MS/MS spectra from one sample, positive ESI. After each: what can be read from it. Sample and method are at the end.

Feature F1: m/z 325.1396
84.0441(526) "C4H6NO+"
116.0703(67)
119.0489(107) "C8H7O+"
123.0438(241) "C7H7O2+"
136.0755(914) "C8H10NO+"
144.0653(300) "C6H10NO3+"
147.0438(176) "C9H7O2+"
165.0544(999) "C9H9O3+"
182.0809(882) "C9H12NO3+"
202.0860(101) "C12H12NO2+"
248.0914(61) "C13H14NO4+"
262.1072(61) "C14H16NO4+"
308.1126(134) "C15H18NO6+"
325.1397(170) "precursor"
Interpretation: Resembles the [M+H]+ spectrum of Glutamyltyrosine (NC(CCC(=O)NC(Cc1ccc(O)cc1)C(=O)O)C(=O)O, m/z 311.1238); the precursor differs by +CH2. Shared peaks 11, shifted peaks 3. So [M+H]+ of C15H20N2O6. Reads as one more CH2 (methylated form or homolog). The formula is firmer than the structure. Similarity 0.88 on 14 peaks. tR 2.1 min.

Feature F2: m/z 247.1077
86.0961(29)
98.0598(19)
105.0697(18)
124.0866(35)
146.0833(21)
159.0802(27) "C11H11O+"
159.0912(44) "C10H11N2+"
159.1162(19)
160.0993(208) "C10H12N2+•"
169.9451(18)
173.0958(27) "C12H13O+"
173.1071(57) "C11H13N2+"
175.0861(19)
175.1227(82) "C11H15N2+"
187.0863(37) "C11H11N2O+"
187.1115(22)
188.0941(329) "C11H12N2O+•"
201.1020(37) "C12H13N2O+"
203.1176(522) "C12H15N2O+"
229.0831(96)
229.0968(29) "C13H13N2O2+"
247.1075(999) "precursor"
Interpretation: C13H15N2O3+; most likely C13H14N2O3 as [M+H]+. No structure assigned. Confidence 0.90. tR 2.1 min.
Candidates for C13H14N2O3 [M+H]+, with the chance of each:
- CCC1(O)C(=O)OCc2cn3cc(C)nc3cc21 (in silico) 0.19
- other 0.81

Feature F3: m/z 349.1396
230.1049(36)
289.1181(427) "C15H17N2O4+"
299.1026(34)
302.0894(32)
317.1130(999) "C16H17N2O5+"
349.1392(574) "precursor"
Interpretation: C17H21N2O6+; most likely C17H20N2O6 as [M+H]+. No structure assigned. Confidence 0.99. tR 2.2 min.

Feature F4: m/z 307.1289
70.0649(59) "C4H8N+"
105.0698(52) "C8H9+"
138.0910(52) "C8H12NO+"
173.0956(66) "C12H13O+"
187.1114(63) "C13H15O+"
193.8802(56)
229.0967(118) "C13H13N2O2+"
230.1045(145) "C13H14N2O2+•"
247.1073(52) "C13H15N2O3+"
255.8812(108)
289.1181(999) "C15H17N2O4+"
289.1433(63)
307.1289(782) "precursor"
Interpretation: C15H19N2O5+; most likely C15H18N2O5 as [M+H]+. No structure assigned. Confidence 0.83. tR 2.2 min.

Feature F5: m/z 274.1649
56.0494(45) "C3H6N+"
70.0648(579) "C4H8N+"
71.0682(247)
84.0441(318) "C4H6NO+"
85.0475(126)
102.0547(42) "C4H8NO2+"
105.0695(78) "C8H9+"
109.1009(94) "C8H13+"
116.0704(42) "C5H10NO2+"
130.0496(148) "C5H8NO3+"
130.0860(999) "C6H12NO2+"
131.0894(818)
144.0652(83) "C6H10NO3+"
145.0685(61)
178.1223(41) "C11H16NO+"
181.0884(56)
196.1118(284)
228.1593(96) "C12H22NO3+"
238.1439(112) "C13H20NO3+"
256.1541(153) "C13H22NO4+"
257.1212(295)
274.1641(730) "precursor"
Interpretation: C13H24NO5+; most likely C13H23NO5 as [M+H]+. No structure assigned. Likely class: Carboxylic acids and derivatives. Confidence 0.96. tR 2.2 min.

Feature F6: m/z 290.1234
84.0441(178) "C4H6NO+"
96.0441(75) "C5H6NO+"
97.0281(32)
98.0598(76) "C5H8NO+"
109.0282(33)
126.0548(376) "C6H8NO2+"
138.0548(999) "C7H8NO2+"
144.0654(240) "C6H10NO3+"
168.0654(136) "C8H10NO3+"
186.0760(91) "C8H12NO4+"
Interpretation: Composition C12H20NO7+; not identified further. Likely class: Organooxygen compounds. Confidence 1.00. tR 2.2 min.

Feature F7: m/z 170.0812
55.0541(30) "C4H7+"
55.9342(25)
70.0648(328) "C4H8N+"
79.0540(25) "C6H7+"
81.0695(28) "C6H9+"
82.0648(50) "C5H8N+"
83.0487(36) "C5H7O+"
92.0492(22) "C6H6N+"
93.0570(42) "C6H7N+•"
96.0805(32) "C6H10N+"
105.9548(23)
110.0598(69) "C6H8NO+"
111.0437(28) "C6H7O2+"
114.9712(90)
124.0754(191) "C7H10NO+"
128.0704(69) "C6H10NO2+"
128.9505(26)
128.9708(29)
146.9610(21)
146.9814(33)
152.0704(50) "C8H10NO2+"
170.0810(999) "precursor"
Interpretation: Composition C8H12NO3+; not identified further. Confidence 1.00. tR 2.2 min.

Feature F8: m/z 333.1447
107.0855(32)
162.0757(42) "C6H12NO4+"
165.0542(53) "C9H9O3+"
213.1015(40) "C13H13N2O+"
227.1183(41)
242.1046(122) "C14H14N2O2+•"
259.0948(32)
287.1262(38)
301.1179(999) "C16H17N2O4+"
309.9005(72)
315.1366(35)
333.1440(635) "precursor"
Interpretation: C17H21N2O5+; most likely C17H20N2O5 as [M+H]+. No structure assigned. Confidence 0.84. tR 2.2 min.

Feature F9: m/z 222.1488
58.0650(126) "C3H8N+"
91.0539(73) "C7H7+"
107.0727(48) "C7H9N+•"
119.0488(102) "C8H7O+"
119.0852(23) "C9H11+"
135.0437(70) "C8H7O2+"
145.0645(25) "C10H9O+"
146.0961(22) "C10H12N+"
148.0753(25) "C9H10NO+"
162.0911(51) "C10H12NO+"
163.0386(70)
163.0751(56) "C10H11O2+"
164.0703(28) "C9H10NO2+"
164.1067(28) "C10H14NO+"
176.1067(151) "C11H14NO+"
178.1224(86) "C11H16NO+"
180.1013(23) "C10H14NO2+"
194.1002(64)
204.0652(29)
204.1016(142)
204.1380(265) "C13H18NO+"
222.1485(999) "precursor"
Interpretation: Composition C13H20NO2+; not identified further. Confidence 0.95. tR 2.2 min.

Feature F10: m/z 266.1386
86.0596(60) "C4H8NO+"
88.0388(70) "C3H6NO2+"
110.0597(87) "C6H8NO+"
122.0597(144) "C7H8NO+"
148.0751(56) "C9H10NO+"
150.0547(186) "C8H8NO2+"
150.0910(570) "C9H12NO+"
152.1068(115) "C9H14NO+"
165.0909(56) "C10H13O2+"
166.0860(86) "C9H12NO2+"
206.1174(53) "C12H16NO2+"
208.1330(46) "C12H18NO2+"
220.1328(91) "C13H18NO2+"
222.1483(88) "C13H20NO2+"
223.1563(49)
230.1173(43) "C14H16NO2+"
234.0979(43)
248.1277(617) "C14H18NO3+"
248.1644(73)
249.1229(47)
249.1483(49)
266.1383(999) "precursor"
Interpretation: Composition C14H20NO4+; not identified further. Confidence 1.00. tR 2.2 min.

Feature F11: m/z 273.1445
70.0648(558) "C4H8N+"
83.0489(55) "C5H7O+"
84.0441(201) "C4H6NO+"
84.0805(82) "C5H10N+"
91.0540(59) "C7H7+"
95.0853(55) "C7H11+"
130.0860(999) "C6H12NO2+"
133.1010(63) "C10H13+"
143.0851(58) "C11H11+"
144.0656(70) "C6H10NO3+"
157.1010(105)
165.1383(75) "C10H17N2+"
177.1274(56)
199.1113(64)
213.0905(80)
213.1266(55)
227.1425(86)
245.1285(162)
255.1130(53)
255.1698(97)
256.1176(234) "C12H18NO5+"
273.1465(186) "precursor"
Interpretation: C12H21N2O5+; most likely C12H20N2O5 as [M+H]+. No structure assigned. Confidence 0.93. tR 2.3 min.
Candidates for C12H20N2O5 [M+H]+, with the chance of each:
- COC(=O)C(N)CCC(=O)N1CCCC1C(=O)OC (in silico) 0.17
- other 0.83

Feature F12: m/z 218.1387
84.0441(176) "C4H6NO+"
95.0852(234) "C7H11+"
97.1009(107) "C7H13+"
98.0598(73) "C5H8NO+"
114.9712(209)
119.0854(111) "C9H11+"
123.0803(92) "C8H11O+"
126.0547(119)
137.0959(118) "C9H13O+"
138.0548(99) "C7H8NO2+"
140.1068(437) "C8H14NO+"
141.0543(78) "C7H9O3+"
144.1018(96) "C7H14NO2+"
147.1041(283) "C10H13N+•"
154.1224(74) "C9H16NO+"
158.1174(999) "C8H16NO2+"
172.1330(154) "C9H18NO2+"
176.9718(170)
182.1173(83) "C10H16NO2+"
200.0705(94)
200.1067(100)
218.1387(505) "precursor"
Interpretation: Composition C10H20NO4+; not identified further. Confidence 0.99. tR 2.3 min.

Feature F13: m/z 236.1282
110.0596(79) "C6H8NO+"
120.0805(43) "C8H10N+"
122.0596(38) "C7H8NO+"
122.0961(56) "C8H12N+"
138.0548(34) "C7H8NO2+"
146.0960(46) "C10H12N+"
148.0752(55) "C9H10NO+"
152.1065(89) "C9H14NO+"
162.0912(44) "C10H12NO+"
167.1178(49)
176.0702(43) "C10H10NO2+"
176.1065(48) "C11H14NO+"
177.0541(48) "C10H9O3+"
190.0859(49) "C11H12NO2+"
190.1223(161) "C12H16NO+"
204.1010(33) "C12H14NO2+"
210.9920(41)
213.0079(115)
218.0807(33)
218.1170(170) "C13H16NO2+"
218.1537(170)
236.1277(999) "precursor"
Interpretation: C13H18NO3+; most likely C13H17NO3 as [M+H]+. No structure assigned. Confidence 0.72. tR 2.3 min.
Candidates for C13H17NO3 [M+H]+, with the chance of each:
- Virosine B, O=C1C=C2CC3C(O)CC2(O1)C1CCCCN31 0.08
- CC1=CC2(CCCCN3C(=O)CCC32)OC1=O 0.04
- other 0.88

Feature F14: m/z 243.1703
58.0650(16) "C3H8N+"
84.0805(54) "C5H10N+"
86.0597(15) "C4H8NO+"
87.0914(28) "C4H11N2+"
108.0679(18)
115.1227(19) "C6H15N2+"
128.0703(29) "C6H10NO2+"
140.0703(111) "C7H10NO2+"
151.1227(113) "C9H15N2+"
152.1306(22)
156.0653(64) "C7H10NO3+"
165.1384(290) "C10H17N2+"
172.1330(27) "C9H18NO2+"
179.1541(74) "C11H19N2+"
180.1381(15) "C11H18NO+"
181.1333(26) "C10H17N2O+"
195.1490(77) "C11H19N2O+"
197.1288(17) "C10H17N2O2+"
198.1487(17) "C11H20NO2+"
207.1489(135) "C12H19N2O+"
225.1595(168) "C12H21N2O2+"
243.1701(999) "precursor"
Interpretation: C12H23N2O3+; most likely C12H22N2O3 as [M+H]+. No structure assigned. Confidence 0.84. tR 2.3 min.

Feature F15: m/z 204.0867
61.0282(50) "C2H5O2+"
69.0332(31)
81.0331(44) "C5H5O+"
84.0441(410) "C4H6NO+"
96.0441(190) "C5H6NO+"
97.0280(66) "C5H5O2+"
98.0597(126) "C5H8NO+"
109.0282(62) "C6H5O2+"
126.0547(488) "C6H8NO2+"
138.0547(999) "C7H8NO2+"
144.0652(310) "C6H10NO3+"
168.0652(94) "C8H10NO3+"
186.0758(48) "C8H12NO4+"
204.0859(33) "precursor"
Interpretation: Composition C8H14NO5+; not identified further. Likely class: Organooxygen compounds. Confidence 1.00. tR 2.4 min.

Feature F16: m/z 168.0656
53.0384(42) "C4H5+"
67.0540(40) "C5H7+"
69.0696(52) "C5H9+"
80.0491(57) "C5H6N+"
81.0332(59) "C5H5O+"
81.0444(38)
84.0441(55) "C4H6NO+"
84.9594(81)
94.0648(96) "C6H8N+"
95.0852(37)
96.0441(259) "C5H6NO+"
98.0597(117) "C5H8NO+"
108.0441(45) "C6H6NO+"
110.0962(48)
122.0598(72) "C7H8NO+"
126.0547(300) "C6H8NO2+"
126.9718(36)
138.0548(217) "C7H8NO2+"
140.0703(86) "C7H10NO2+"
150.0548(237) "C8H8NO2+"
150.0911(71)
168.0654(999) "precursor"
Interpretation: Composition C8H10NO3+; not identified further. Possibly formed in the source. Confidence 0.99. tR 2.4 min.

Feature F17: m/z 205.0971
118.0648(296) "C8H8N+ (*c1c[nH]c2ccccc12)"
130.0649(31) "C9H8N+ indolylmethyl (quinolinium)"
132.0805(117) "C9H10N+ (*Cc1c[nH]c2ccccc12)"
142.0648(38) "C10H8N+"
143.0727(43)
144.0805(220) "C10H10N+"
146.0597(999) "C9H8NO+"
159.0914(130) "C10H11N2+ tryptophan immonium"
170.0597(85) "C11H8NO+"
188.0703(853) "C11H10NO2+"
205.0968(95) "precursor"
Interpretation: Tryptophan, C11H12N2O2, [M+H]+, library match (level 2). SMILES NC(Cc1c[nH]c2ccccc12)C(=O)O. tR 2.5 min.

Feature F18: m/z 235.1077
130.0651(281) "C9H8N+"
132.0444(241) "C8H6NO+"
157.0760(203) "C10H9N2+"
158.0600(676) "C10H8NO+"
175.0865(999) "C10H11N2O+"
186.0548(33)
217.0970(75) "C12H13N2O2+"
218.0810(56) "C12H12NO3+"
235.1075(236) "precursor"
Interpretation: C12H15N2O3+; most likely C12H14N2O3 as [M+H]+. No structure assigned. Confidence 0.93. tR 2.5 min.
Candidates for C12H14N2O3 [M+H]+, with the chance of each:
- COC(=O)C(N)CC1C(=O)Nc2ccccc21 (in silico) 0.15
- COC(=O)CC1c2ccccc2NC(=O)C1N 0.05
- COC(=O)C1CC2c3ccccc3NOC2N1 0.05
- COC(=O)C1CC2(O)c3ccccc3NC2N1 0.05
- other 0.70

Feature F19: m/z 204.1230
79.0539(44) "C6H7+"
81.0696(582) "C6H9+"
84.0441(98)
85.0645(66) "C5H9O+"
95.0852(186) "C7H11+"
97.0645(68) "C6H9O+"
99.0436(37)
99.0801(335) "C6H11O+"
105.0696(41) "C8H9+"
109.0646(368) "C7H9O+"
111.0437(43) "C6H7O2+"
123.0802(277) "C8H11O+"
126.0547(83)
127.0751(285) "C7H11O2+"
138.0548(139)
141.0907(999) "C8H13O2+"
144.0654(45)
151.0753(150) "C9H11O2+"
162.0911(36)
169.0857(598) "C9H13O3+"
176.1067(54)
187.0963(231) "C9H15O4+"
Interpretation: Composition C9H18NO4+; not identified further. Confidence 1.00. tR 2.5 min.

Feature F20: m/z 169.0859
67.0540(171) "C5H7+"
71.0488(153) "C4H7O+"
79.0539(183) "C6H7+"
81.0696(577) "C6H9+"
95.0488(171) "C6H7O+"
95.0852(376) "C7H11+"
96.0440(140)
97.0645(171) "C6H9O+"
99.0436(188) "C5H7O2+"
99.0802(160) "C6H11O+"
105.0697(137) "C8H9+"
109.0645(999) "C7H9O+"
110.0598(129)
111.0437(215) "C6H7O2+"
123.0801(733) "C8H11O+"
127.0751(125) "C7H11O2+"
141.0907(444) "C8H13O2+"
151.0752(207) "C9H11O2+"
151.0864(193)
151.1228(130)
154.0734(137)
169.0857(320) "precursor"
Interpretation: Composition C9H13O3+; not identified further. Confidence 1.00. tR 2.5 min.

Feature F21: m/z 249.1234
70.0649(46) "C4H8N+"
81.0695(38)
95.0851(38)
97.0645(54) "C6H9O+"
105.0696(36)
119.0854(53) "C9H11+"
133.1011(38)
147.0801(42) "C10H11O+"
147.1166(44) "C11H15+"
161.0592(38)
161.0960(56) "C11H13O+"
175.1118(44) "C12H15O+"
188.0936(43)
189.0544(38)
189.0908(52) "C12H13O2+"
189.1011(40)
203.1068(43)
203.1174(97) "C12H15N2O+"
216.0889(116) "C12H12N2O2+•"
231.1124(999) "C13H15N2O2+"
231.1488(52)
249.1230(500) "precursor"
Interpretation: Composition C13H17N2O3+; not identified further. Confidence 1.00. tR 2.5 min.
Candidates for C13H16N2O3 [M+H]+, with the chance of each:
- CC1=C(N2CC2)C(=O)C(CCO)=C(N2CC2)C1=O 0.07
- Cc1c(CO)c2c(n1C)C(=O)C=C(N(C)C)C2=O 0.07
- other 0.86

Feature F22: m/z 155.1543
55.0541(155) "C4H7+"
72.9369(95)
73.0758(831) "C3H9N2+"
83.0852(98) "C6H11+"
90.9475(101)
97.0645(31)
113.9635(84)
131.9741(33)
155.1542(999) "precursor"
Interpretation: Composition C9H19N2+; not identified further. Likely class: Organonitrogen compounds. Confidence 0.99. tR 2.5 min.

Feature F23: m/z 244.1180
69.0697(251) "C5H9+"
73.0282(51) "C3H5O2+"
73.0646(98) "C4H9O+"
85.0282(123) "C4H5O2+"
86.0962(188) "C5H12N+"
97.0646(44) "C6H9O+"
107.0854(45) "C8H11+"
130.0498(128) "C5H8NO3+"
141.0909(33)
142.0497(820) "C6H8NO3+"
156.0654(68) "C7H10NO3+"
169.0858(575) "C9H13O3+"
170.1174(44) "C9H16NO2+"
181.1222(39)
184.0968(32)
198.1124(999) "C10H16NO3+"
244.1178(875) "precursor"
Interpretation: C11H18NO5+; most likely C11H17NO5 as [M+H]+. No structure assigned. Confidence 0.84. tR 2.6 min.
Candidates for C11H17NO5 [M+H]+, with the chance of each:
- CC(C)CC(C(=O)O)N1CC(C(=O)O)CC1=O 0.37
- CCC(C)C(C(=O)O)N1CC(C(=O)O)CC1=O 0.05
- other 0.58

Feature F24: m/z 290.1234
84.0442(71) "C4H6NO+"
96.0442(75) "C5H6NO+"
98.0599(77) "C5H8NO+"
109.0283(41) "C6H5O2+"
126.0549(236) "C6H8NO2+"
138.0550(999) "C7H8NO2+"
144.0654(257) "C6H10NO3+"
168.0654(134) "C8H10NO3+"
186.0760(88) "C8H12NO4+"
Interpretation: Composition C12H20NO7+; not identified further. Likely class: Organooxygen compounds. Confidence 1.00. tR 2.6 min.

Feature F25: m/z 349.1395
213.1020(48) "C13H13N2O+"
214.1097(99)
273.1230(999) "C15H17N2O3+"
305.1493(51) "C16H21N2O4+"
317.1129(285) "C16H17N2O5+"
349.1392(403) "precursor"
Interpretation: C17H21N2O6+; most likely C17H20N2O6 as [M+H]+. No structure assigned. Confidence 0.87. tR 2.6 min.

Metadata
Instrument: Orbitrap Fusion Lumos
Run details: method: positive mode, MS2, Orbitrap Fusion Lumos; material: algal extract
Study: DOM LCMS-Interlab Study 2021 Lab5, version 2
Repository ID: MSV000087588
